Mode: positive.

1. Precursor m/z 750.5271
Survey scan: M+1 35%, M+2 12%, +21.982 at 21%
86.097 93 C5H12N+
97.039 53
184.073 999 C5H15NO4P+
718.500 97
Assignment: Composition C39H77NO10P+; not identified further. Estimated probability 0.98. Retention 673 s. Collision energy 30.

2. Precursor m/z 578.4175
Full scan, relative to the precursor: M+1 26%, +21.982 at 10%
86.097 96 C5H12N+
104.107 374 C5H14NO+
174.127 45
175.131 43
184.073 999 C5H15NO4P+
560.404 43
578.417 223 C30H61NO7P+ precursor
Assignment: Lipid: LPC 22:1 (C30H60NO7P, [M+H]+). Retention 673 s. Collision energy 30.

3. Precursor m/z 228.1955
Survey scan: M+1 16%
55.055 157 C4H7+
67.055 288 C5H7+
69.071 210 C5H9+
81.070 469 C6H9+
83.086 426 C6H11+
93.070 102 C7H9+
95.086 999 C7H11+
97.102 325 C7H13+
109.101 668 C8H13+
119.086 193 C9H11+
123.117 111 C9H15+
133.101 216 C10H13+ (C3H13NO2 lost)
147.117 125 C11H15+ (C2H11NO2 lost)
151.148 133 C11H19+ (C2H7NO2 lost)
175.148 740 C13H19+ (2 H2O + NH3 lost)
193.158 349 C13H21O+ (H2O + NH3 lost)
211.169 115 C13H23O2+ (NH3 lost)
228.197 208 C13H26NO2+ precursor
Assignment: Composition C13H26NO2+; not identified further. Likely class: Fatty Acyls. Estimated probability 1.00. Retention 675 s. Collision energy 30.

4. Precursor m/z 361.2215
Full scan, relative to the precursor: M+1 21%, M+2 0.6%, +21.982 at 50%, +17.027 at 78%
57.071 64 C4H9+ from *CCCC
97.102 52
129.018 999 C5H5O4+
139.002 42
157.013 87 C6H5O5+
185.081 638 C9H13O4+
Assignment: [M+H]+, C18H32O7, CCCCOC(=O)CC(O)(CC(=O)OCCCC)C(=O)OCCCC, Tributyl citrate [level 2]. Retention 679 s. Collision energy 30.

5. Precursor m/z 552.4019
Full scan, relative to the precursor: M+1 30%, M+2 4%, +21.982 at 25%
71.972 169
86.097 106 C5H12N+
88.113 48 C5H14N+
97.039 54
104.107 684 C5H14NO+
125.000 49 C2H6O4P+
184.073 999 C5H15NO4P+
534.389 107
552.402 442 C28H59NO7P+ precursor
Assignment: Level 3: LPC 20:0 | C28H58NO7P | [M+H]+. Retention 680 s. Collision energy 30.

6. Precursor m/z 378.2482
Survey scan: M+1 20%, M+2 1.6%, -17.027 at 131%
57.071 64 C4H9+ from *CCCC
97.036 42
102.128 43
129.018 945 C5H5O4+
139.003 49
157.013 62 C6H5O5+
185.081 999 C9H13O4+
259.154 312 C13H23O5+
Assignment: [M+NH4]+ of Tributyl citrate (C18H32O7); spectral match. CCCCOC(=O)CC(O)(CC(=O)OCCCC)C(=O)OCCCC. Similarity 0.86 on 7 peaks. Retention 683 s. Collision energy 30.

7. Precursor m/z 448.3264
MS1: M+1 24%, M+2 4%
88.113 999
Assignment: Formula only (level 4): ion C23H46NO7+; adduct uncertain. Retention 683 s. Collision energy 30.

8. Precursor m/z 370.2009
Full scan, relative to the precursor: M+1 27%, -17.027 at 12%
67.055 246 C5H7+
97.034 49
97.041 42
105.034 485 C7H5O+
109.101 999 C8H13+
123.044 299 C7H7O2+
231.138 58 C15H19O2+
Assignment: Composition C22H28NO4+; not identified further. Likely class: Benzene and substituted derivatives. Estimated probability 1.00. Retention 687 s. Collision energy 30.

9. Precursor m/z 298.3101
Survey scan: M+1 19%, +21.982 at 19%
55.055 6 C4H7+
57.071 15 C4H9+
58.030 8 C2H4NO+
67.055 6 C5H7+
85.102 8 C6H13+
88.040 10
88.076 7 C4H10NO+
97.038 14
102.092 28 C5H12NO+
116.107 14 C6H14NO+
136.062 8
245.051 6
247.730 6
279.969 9
298.310 999 C19H40NO+ precursor
Assignment: Ion C19H40NO+, likely [M+H]+ of C19H39NO; structure open. Estimated probability 0.93. Retention 691 s. Collision energy 30.
Chance of each structure for C19H39NO [M+H]+: N-methyloctadecanamide, CCCCCCCCCCCCCCCCCC(=O)NC: 0.44; none of these: 0.56

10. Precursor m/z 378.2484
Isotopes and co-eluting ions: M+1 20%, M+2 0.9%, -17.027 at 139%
88.113 42
97.034 46
102.128 51
129.018 982 C5H5O4+
139.002 42
157.013 74 C6H5O5+
185.081 999 C9H13O4+
259.154 254
Assignment: Composition C18H36NO7+; not identified further. Likely class: Carboxylic acids and derivatives. Estimated probability 0.94. Retention 694 s. Collision energy 30.

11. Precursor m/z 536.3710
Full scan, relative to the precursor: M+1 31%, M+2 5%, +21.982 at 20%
62.061 169 C2H8NO+
69.071 47 C5H9+
71.903 103
81.070 42 C6H9+
83.086 47 C6H11+
95.086 60 C7H11+
364.357 96
395.351 999
Assignment: Fragments are those of a lysophosphatidylethanolamine. Mass fits LPE 22:1, C27H54NO7P, as [M+H]+. Retention 695 s. Collision energy 30.

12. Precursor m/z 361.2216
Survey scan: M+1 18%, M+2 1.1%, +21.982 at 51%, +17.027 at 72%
129.018 999 C5H5O4+
139.002 46
157.013 76 C6H5O5+
185.081 600 C9H13O4+
Assignment: Level 2: Tributyl citrate | C18H32O7 | [M+H]+ | C(CC)COC(=O)C(O)(CC(=O)OCCCC)CC(=O)OCCCC. Belongs to Organic acids and derivatives / Carboxylic acids and derivatives. Retention 701 s. Collision energy 30.

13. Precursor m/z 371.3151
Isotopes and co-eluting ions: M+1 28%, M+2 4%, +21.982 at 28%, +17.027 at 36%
55.055 54 C4H7+
57.071 203 C4H9+ from *CCCC
58.066 77
71.086 262 C5H11+
76.076 300
83.050 61 C5H7O+
101.060 496 C5H9O2+
111.044 652 C6H7O2+
129.055 999 C6H9O3+
147.065 723 C6H11O4+
Assignment: [M+H]+ of Di(2-ethylhexyl) adipate (C22H42O4); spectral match. C(C)C(CCCC)COC(=O)CCCCC(=O)OCC(CC)CCCC. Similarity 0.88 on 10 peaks. Retention 705 s. Collision energy 30.

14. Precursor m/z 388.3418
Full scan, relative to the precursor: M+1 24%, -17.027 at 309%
57.071 175 C4H9+ from *CCCC
71.086 232 C5H11+
74.097 42
83.050 43 C5H7O+
101.060 263 C5H9O2+
111.044 497 C6H7O2+
129.055 999 C6H9O3+
147.065 719 C6H11O4+
241.180 62
259.190 72
Assignment: Di(2-ethylhexyl) adipate, CCCCC(CC)COC(=O)CCCCC(=O)OCC(CC)CCCC; C22H42O4, [M+NH4]+. No standard was run. Likely class: Fatty Acyls. Estimated probability 0.93. Retention 706 s. Collision energy 30.
Chance of each structure for C22H42O4 [M+NH4]+: Di(2-ethylhexyl) adipate, CCCCC(CC)COC(=O)CCCCC(=O)OCC(CC)CCCC: 0.93; none of these: 0.07

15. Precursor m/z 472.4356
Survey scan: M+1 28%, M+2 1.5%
102.128 999 C6H16N+
Assignment: Tentative composition C28H58NO4+. Estimated probability 0.84. Retention 706 s. Collision energy 30.

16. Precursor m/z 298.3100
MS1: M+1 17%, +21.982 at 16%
57.071 94 C4H9+
71.086 68 C5H11+
85.102 37 C6H13+
298.310 999 C19H40NO+ precursor
Assignment: Composition C19H40NO+; not identified further. Estimated probability 1.00. Retention 707 s. Collision energy 30.

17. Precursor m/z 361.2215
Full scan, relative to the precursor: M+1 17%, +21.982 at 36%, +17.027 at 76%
129.018 999 C5H5O4+
139.002 45
157.013 76 C6H5O5+
185.081 655 C9H13O4+
259.153 45
Assignment: Putatively Tributyl citrate (C18H32O7, [M+H]+): C(CCC)OC(=O)CC(O)(CC(=O)OCCCC)C(=O)OCCCC. Retention 712 s. Collision energy 30.

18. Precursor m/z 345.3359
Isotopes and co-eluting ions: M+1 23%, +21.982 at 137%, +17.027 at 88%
57.034 995 C3H5O+
57.071 620 C4H9+
71.086 592 C5H11+
75.045 999 C3H7O2+
85.102 351 C6H13+
93.055 868 C3H9O3+
Assignment: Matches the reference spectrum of MG O-18:0: C21H44O3, ion [M+H]+. Retention 718 s. Collision energy 30.

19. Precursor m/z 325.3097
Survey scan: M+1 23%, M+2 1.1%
69.071 999 C5H9+
Assignment: Composition C21H41O2+; not identified further. Estimated probability 0.99. Retention 719 s. Collision energy 30.

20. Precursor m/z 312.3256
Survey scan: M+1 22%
57.071 28 C4H9+
60.045 49 C2H6NO+
71.086 17 C5H11+
74.061 6 C3H8NO+
83.086 6 C6H11+
85.102 10 C6H13+
88.076 24 C4H10NO+
102.092 15 C5H12NO+
116.107 9 C6H14NO+
312.325 999 C20H42NO+ precursor
Assignment: Ion C20H42NO+, likely [M+H]+ of C20H41NO; structure open. Estimated probability 0.98. Retention 720 s. Collision energy 30.
Chance of each structure for C20H41NO [M+H]+: 3,7,11,15-tetramethylhexadecanamide, CC(C)CCCC(C)CCCC(C)CCCC(C)CC(N)=O: 0.18; none of these: 0.82

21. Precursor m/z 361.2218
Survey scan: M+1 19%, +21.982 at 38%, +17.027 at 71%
129.018 999 C5H5O4+
139.002 49
157.013 77 C6H5O5+
185.081 677 C9H13O4+
259.154 43
Assignment: C18H32O7, seen as [M+H]+. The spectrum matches Tributyl citrate, CCCCOC(=O)CC(O)(CC(=O)OCCCC)C(=O)OCCCC (MSI level 2). (Carboxylic acids and derivatives). Retention 723 s. Collision energy 30.

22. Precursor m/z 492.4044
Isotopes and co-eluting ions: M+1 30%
88.113 153 C5H14N+
97.038 50
102.128 999 C6H16N+
Assignment: Tentative composition C30H54NO4+. Estimated probability 0.65. Retention 723 s. Collision energy 30.

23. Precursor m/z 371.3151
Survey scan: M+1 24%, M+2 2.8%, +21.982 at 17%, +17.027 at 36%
55.055 56 C4H7+
57.071 217 C4H9+ from *CCCC
71.086 265 C5H11+
83.050 55 C5H7O+
83.086 47
97.102 60
101.060 454 C5H9O2+
109.101 64
111.044 646 C6H7O2+
129.055 999 C6H9O3+
147.065 739 C6H11O4+
Assignment: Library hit: Di(2-ethylhexyl) adipate; C22H42O4; [M+H]+; CCCCC(CC)COC(=O)CCCCC(=O)OCC(CC)CCCC. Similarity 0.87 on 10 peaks. Retention 726 s. Collision energy 30.

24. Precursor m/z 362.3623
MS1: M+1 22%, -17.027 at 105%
57.034 659 C3H5O+
57.071 393 C4H9+
71.086 351 C5H11+
75.045 834 C3H7O2+
85.102 252 C6H13+
93.055 999 C3H9O3+
129.018 185
130.021 69
185.080 65
186.083 76
345.336 57
Assignment: [M+NH4]+ of MG O-18:0, C21H44O3. Estimated probability 1.00. Retention 729 s. Collision energy 30.

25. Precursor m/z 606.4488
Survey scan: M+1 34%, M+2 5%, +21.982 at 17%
86.097 105 C5H12N+
97.036 66
104.107 770 C5H14NO+
125.000 79 C2H6O4P+
184.073 999 C5H15NO4P+
588.436 81
606.448 369 C32H65NO7P+ precursor
Assignment: LPC 24:1, C32H64NO7P, [M+H]+; lysophosphatidylcholine by its class-specific fragments. Retention 731 s. Collision energy 30.

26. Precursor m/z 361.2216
129.018 999 C5H5O4+
139.003 46
157.013 70 C6H5O5+
185.081 618 C9H13O4+
Assignment: [M+H]+ of Tributyl citrate (C18H32O7); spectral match. C(CCC)OC(=O)C(O)(CC(=O)OCCCC)CC(=O)OCCCC. Compound class: Carboxylic acids and derivatives. Retention 734 s. Collision energy 30.

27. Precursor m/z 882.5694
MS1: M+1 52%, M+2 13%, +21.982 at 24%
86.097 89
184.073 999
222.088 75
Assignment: Unknown. Retention 735 s. Collision energy 30.

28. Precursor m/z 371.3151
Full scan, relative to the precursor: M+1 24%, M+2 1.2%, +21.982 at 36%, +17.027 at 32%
55.055 63 C4H7+
57.071 202 C4H9+ from *CCCC
71.086 270 C5H11+
83.050 51 C5H7O+
101.060 489 C5H9O2+
105.034 66
109.101 120
110.105 54
111.044 650 C6H7O2+
129.055 999 C6H9O3+
147.065 678 C6H11O4+
Assignment: Neutral formula C22H42O4 ([M+H]+); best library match Di(2-ethylhexyl) adipate, SMILES CCCCC(CC)COC(=O)CCCCC(=O)OCC(CC)CCCC. Isomers are not excluded. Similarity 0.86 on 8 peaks. Retention 737 s. Collision energy 30.

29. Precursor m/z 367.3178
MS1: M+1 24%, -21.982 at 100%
55.055 19 C4H7+
57.071 79 C4H9+
59.050 36 C3H7O+
69.070 35 C5H9+
71.086 62 C5H11+
83.086 23 C6H11+
85.102 32 C6H13+
88.113 65
95.086 28 C7H11+
97.036 52
97.101 30 C7H13+
109.101 17 C8H13+
121.102 28 C9H13+
149.132 19 C11H17+
195.175 16 C13H23O+
343.264 15
361.281 16
367.317 999 C21H44NaO3+ precursor
Assignment: [M+Na]+ of MG O-18:0, C21H44O3. This ion alone may not settle the call. Estimated probability 0.93. Retention 739 s. Collision energy 30.

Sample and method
Organism or sample type: Mus musculus
Instrument: Thermo Q Exactive Plus Orbitrap
Run details: strain: N2A Piezo1 knockout cell line; time: 48 hours after transfection; material: Neuro2A cells; method: positive ionization, reversed phase lipidomics; chromatography: Reversed phase; Agilent InfinityLab Poroshell 120 EC-C18 (100 x 3mm,2.7um)
Dataset: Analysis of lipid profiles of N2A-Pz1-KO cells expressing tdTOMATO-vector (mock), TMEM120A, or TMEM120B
